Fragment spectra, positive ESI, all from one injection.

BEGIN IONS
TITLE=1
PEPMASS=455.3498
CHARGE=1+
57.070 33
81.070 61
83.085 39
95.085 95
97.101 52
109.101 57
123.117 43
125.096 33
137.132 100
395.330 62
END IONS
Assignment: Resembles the [M+H-H2O]+ spectrum of Platanic acid (CC(=O)C1CCC2(C(=O)O)CCC3(C)C(CCC4C5(C)CCC(O)C(C)(C)C5CCC43C)C12, m/z 441.3363); the precursor differs by +CH2. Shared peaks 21, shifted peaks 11. Ion formula C30H47O3+. The scaffold is a hypothesis. Elutes at 524 s.
Peak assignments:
81.070: C6H9+
95.085: C7H11+
109.101: C8H13+
123.117: C9H15+
137.132: C10H17+
395.330: C28H43O+ (C2H4O2 lost)

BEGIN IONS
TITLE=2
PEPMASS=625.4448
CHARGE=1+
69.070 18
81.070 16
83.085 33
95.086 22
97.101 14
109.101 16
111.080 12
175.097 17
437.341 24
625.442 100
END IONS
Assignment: Ion C39H61O6+; neutral C39H60O6, RDBE 10; structure open. Elutes at 525 s.
Peak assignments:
69.070: C5H9+
81.070: C6H9+
83.085: C6H11+
95.086: C7H11+
97.101: C7H13+
109.101: C8H13+
111.080: C7H11O+
175.097: C8H15O4+
437.341: C30H45O2+
625.442: C39H61O6+ precursor

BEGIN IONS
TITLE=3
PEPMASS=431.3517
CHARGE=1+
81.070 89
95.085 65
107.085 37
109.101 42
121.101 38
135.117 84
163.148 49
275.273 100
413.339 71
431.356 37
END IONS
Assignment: Composition C28H47O3+; not identified further. Confidence 1.00. Elutes at 527 s.
Peak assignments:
81.070: C6H9+
95.085: C7H11+
107.085: C8H11+
109.101: C8H13+
135.117: C10H15+
163.148: C12H19+
275.273: C20H35+
431.356: C28H47O3+ precursor

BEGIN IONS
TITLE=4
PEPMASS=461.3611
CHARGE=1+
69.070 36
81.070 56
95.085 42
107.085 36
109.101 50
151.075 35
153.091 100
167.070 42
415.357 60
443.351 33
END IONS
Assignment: Composition C29H49O4+; not identified further. Confidence 0.99. Elutes at 528 s.
Peak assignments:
69.070: C5H9+
81.070: C6H9+
95.085: C7H11+
107.085: C8H11+
109.101: C8H13+
151.075: C9H11O2+
153.091: C9H13O2+
167.070: C9H11O3+
415.357: C28H47O2+ (CH2O2 lost)
443.351: C29H47O3+ (H2O lost)

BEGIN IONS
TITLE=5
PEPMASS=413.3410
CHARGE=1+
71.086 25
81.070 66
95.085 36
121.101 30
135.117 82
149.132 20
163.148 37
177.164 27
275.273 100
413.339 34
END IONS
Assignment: Composition C28H45O2+; not identified further. Confidence 0.96. Elutes at 529 s.
Peak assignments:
71.086: C5H11+
81.070: C6H9+
95.085: C7H11+
135.117: C10H15+
149.132: C11H17+
163.148: C12H19+
177.164: C13H21+
275.273: C20H35+
413.339: C28H45O2+ precursor

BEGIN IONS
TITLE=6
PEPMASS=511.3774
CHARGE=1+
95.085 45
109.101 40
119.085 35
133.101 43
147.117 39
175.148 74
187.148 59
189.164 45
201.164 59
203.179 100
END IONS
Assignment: Composition C33H51O4+; not identified further. Class: Prenol lipids. Confidence 1.00. Elutes at 531 s.
Peak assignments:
95.085: C7H11+
109.101: C8H13+
119.085: C9H11+
133.101: C10H13+
147.117: C11H15+
175.148: C13H19+
187.148: C14H19+
189.164: C14H21+
201.164: C15H21+
203.179: C15H23+

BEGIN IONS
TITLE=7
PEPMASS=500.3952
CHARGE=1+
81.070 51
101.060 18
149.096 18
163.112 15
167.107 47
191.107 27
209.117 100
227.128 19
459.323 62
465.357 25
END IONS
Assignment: Ion C28H54NO6+, likely [M+NH4]+ of C28H50O6; structure open. Confidence 0.92. Elutes at 533 s.
Peak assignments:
81.070: C6H9+
101.060: C5H9O2+
149.096: C10H13O+
163.112: C11H15O+
167.107: C10H15O2+
191.107: C12H15O2+
209.117: C12H17O3+
227.128: C12H19O4+
465.357: C28H49O5+ (H2O + NH3 lost)

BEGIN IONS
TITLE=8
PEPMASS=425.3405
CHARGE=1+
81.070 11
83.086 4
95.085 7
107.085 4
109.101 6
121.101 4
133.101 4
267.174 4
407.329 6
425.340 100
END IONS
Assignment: Composition C29H45O2+; not identified further. Confidence 0.99. Elutes at 533 s.
Peak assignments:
81.070: C6H9+
83.086: C6H11+
95.085: C7H11+
107.085: C8H11+
109.101: C8H13+
133.101: C10H13+
267.174: C19H23O+
407.329: C29H43O+ (H2O lost)
425.340: C29H45O2+ precursor

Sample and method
Source given for the study: built environment
Mass spectrometer: Q Exactive
Extract: 50% ethanol
Method: C18 positive ESI Q Exactive Plus
Study: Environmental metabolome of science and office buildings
Keywords: built environment
Repository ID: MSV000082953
